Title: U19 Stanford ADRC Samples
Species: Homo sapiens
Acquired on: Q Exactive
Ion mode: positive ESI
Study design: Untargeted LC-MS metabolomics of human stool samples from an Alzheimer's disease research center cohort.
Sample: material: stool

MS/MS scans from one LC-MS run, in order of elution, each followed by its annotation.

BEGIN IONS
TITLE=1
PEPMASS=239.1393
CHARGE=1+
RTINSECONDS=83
82.065 160 C5H8N+
84.081 268 C5H10N+
89.060 178
130.087 144 C6H12NO2+
148.112 459 C10H14N+
175.123 999 C11H15N2+
176.127 125
211.145 631 C11H19N2O2+
212.148 81
239.139 271 precursor
END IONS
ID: Ion formula probably C12H19N2O3+. Class: Carboxylic acids and derivatives. Confidence 0.82.
Chance of each structure for C12H18N2O3 [M+H]+: 2-amino-6-(2-formyl-5-methylpyrrol-1-yl)hexanoic acid, Cc1ccc(C=O)n1CCCCC(N)C(=O)O (in silico) 0.19 | something else 0.81

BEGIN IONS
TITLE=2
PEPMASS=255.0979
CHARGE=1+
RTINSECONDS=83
70.065 404 C4H8N+
89.060 159 C4H9O2+
116.071 447 C5H10NO2+
120.081 637 C8H10N+
147.092 384 C9H11N2+
148.076 319 C9H10NO+
164.071 893 C9H10NO2+
191.082 999 C10H11N2O2+
209.092 171 C10H13N2O3+
255.098 329 precursor
END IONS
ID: Composition C11H15N2O5+; not identified further. Confidence 0.99.

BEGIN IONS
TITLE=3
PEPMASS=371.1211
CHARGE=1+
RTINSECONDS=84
110.060 183 C6H8NO+
125.006 224 C6H5OS+
128.028 210 C4H6N3S+
139.033 544 C6H7N2S+
156.059 999 C6H10N3S+
174.016 211 C5H8N3S2+
188.032 326 C6H10N3S2+
200.049 443
232.021 224 C7H10N3O2S2+
326.063 493 C13H16N3O3S2+
END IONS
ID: C15H23N4O3S2+; most likely C15H22N4O3S2 as [M+H]+. No structure assigned. Confidence 0.98.

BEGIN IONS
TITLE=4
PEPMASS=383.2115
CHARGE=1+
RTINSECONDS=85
84.081 999 C5H10N+
110.097 355 C7H12N+
125.006 582 C6H5OS+
138.092 598 C8H12NO+
168.150 129 C9H18N3+
200.122 648 C9H18N3S+
294.164 249 C15H24N3OS+
339.222 711 C17H31N4OS+
340.225 121
383.212 365 precursor
END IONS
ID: C18H31N4O3S+; most likely C18H30N4O3S as [M+H]+. No structure assigned. Confidence 0.92.

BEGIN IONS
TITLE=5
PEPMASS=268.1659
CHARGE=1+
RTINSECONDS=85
95.061 999 C5H7N2+
112.087 384 C5H10N3+
116.071 50 C5H10NO2+
126.055 46 C6H8NO2+
131.064 62
250.155 128 C13H20N3O2+
268.166 619 precursor
END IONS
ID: C13H22N3O3+; most likely C13H21N3O3 as [M+H]+. No structure assigned. Confidence 0.97.
Chance of each structure for C13H21N3O3 [M+H]+: O=C(O)CCCCCCC(=O)NCCc1cnc[nH]1 (in silico) 0.18 | something else 0.82

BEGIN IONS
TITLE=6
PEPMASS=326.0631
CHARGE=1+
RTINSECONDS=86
95.049 162 C6H7O+
128.028 245 C4H6N3S+
139.033 999 C6H7N2S+
151.051 169 C7H7N2O2+
152.034 331 C7H6NO3+
154.044 281 C6H8N3S+
156.059 962 C6H10N3S+
168.048 312 C8H10NOS+
200.049 397 C7H10N3O2S+
326.063 398 precursor
END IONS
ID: C13H16N3O3S2+; most likely C13H15N3O3S2 as [M+H]+. No structure assigned. Confidence 0.91.

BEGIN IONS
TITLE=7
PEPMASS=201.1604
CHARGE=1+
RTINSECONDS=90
72.081 104 C4H10N+
86.097 739 C5H12N+
114.092 425 C6H12NO+
128.107 630 C7H14NO+
131.118 460 C6H15N2O+
142.123 408 C8H16NO+
145.134 999 C7H17N2O+
146.137 84
159.149 325 C8H19N2O+
201.160 415 precursor
END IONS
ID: C10H21N2O2+; most likely C10H20N2O2 as [M+H]+. No structure assigned. Confidence 0.96.
Chance of each structure for C10H20N2O2 [M+H]+: CCC(=O)NCCCCCNC(C)=O (in silico) 0.12 | something else 0.88

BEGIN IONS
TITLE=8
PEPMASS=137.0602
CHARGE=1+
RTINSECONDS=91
67.055 105 C5H7+
79.054 175 C6H7+
81.070 618 C6H9+
91.054 370 C7H7+
93.070 114 C7H9+
109.065 999 C7H9O+
110.060 104
110.068 88
119.049 144 C8H7O+
137.060 269 precursor
END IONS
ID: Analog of 4-Methylcatechol (Cc1ccc(O)c(O)c1); mass difference +12.0000, +C. That gives C8H8O2 ([M+H]+). The link is tentative.

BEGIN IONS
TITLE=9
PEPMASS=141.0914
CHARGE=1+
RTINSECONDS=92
72.937 269
81.070 999 C6H9+
85.029 439 C4H5O2+
90.948 153
95.086 656 C7H11+
97.065 608 C6H9O+
113.964 847
123.081 430 C8H11O+
131.975 165
141.091 297 precursor
END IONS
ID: Composition C8H13O2+; not identified further. Confidence 1.00.

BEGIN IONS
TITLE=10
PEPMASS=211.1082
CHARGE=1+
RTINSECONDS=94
72.081 999 C4H10N+
105.034 238 C7H5O+
122.097 934 C8H12N+
139.123 266 C8H15N2+
149.060 361 C9H9O2+
150.092 411 C9H12NO+
152.035 371 C7H6NO3+
167.118 232 C9H15N2O+
194.082 279 C10H12NO3+
211.108 537 precursor
END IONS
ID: C10H15N2O3+; most likely C10H14N2O3 as [M+H]+. No structure assigned. Confidence 0.89.
Chance of each structure for C10H14N2O3 [M+H]+: NCCCCn1c(C=O)ccc1C(=O)O (in silico) 0.12 | something else 0.88

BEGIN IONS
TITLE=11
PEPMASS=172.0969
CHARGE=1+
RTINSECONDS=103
98.097 88 C6H12N+
100.112 53 C6H14N+
109.065 45 C7H9O+
126.092 999 C7H12NO+
127.076 54 C7H11O2+
127.095 67
148.977 63
154.087 126 C8H12NO2+
156.102 42
172.097 123 precursor
END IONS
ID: C8H14NO3+; most likely C8H13NO3 as [M+H]+. No structure assigned. Confidence 0.81.

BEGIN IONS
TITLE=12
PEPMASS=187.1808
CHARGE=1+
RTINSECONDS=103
55.935 148
72.081 304 C4H10N+
81.070 288 C6H9+
95.086 146 C7H11+
109.065 149
123.081 235
146.060 486
155.034 151
170.154 999 C10H20NO+
187.181 349 precursor
END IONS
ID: C10H23N2O+; most likely C10H22N2O as [M+H]+. No structure assigned. Confidence 0.93.
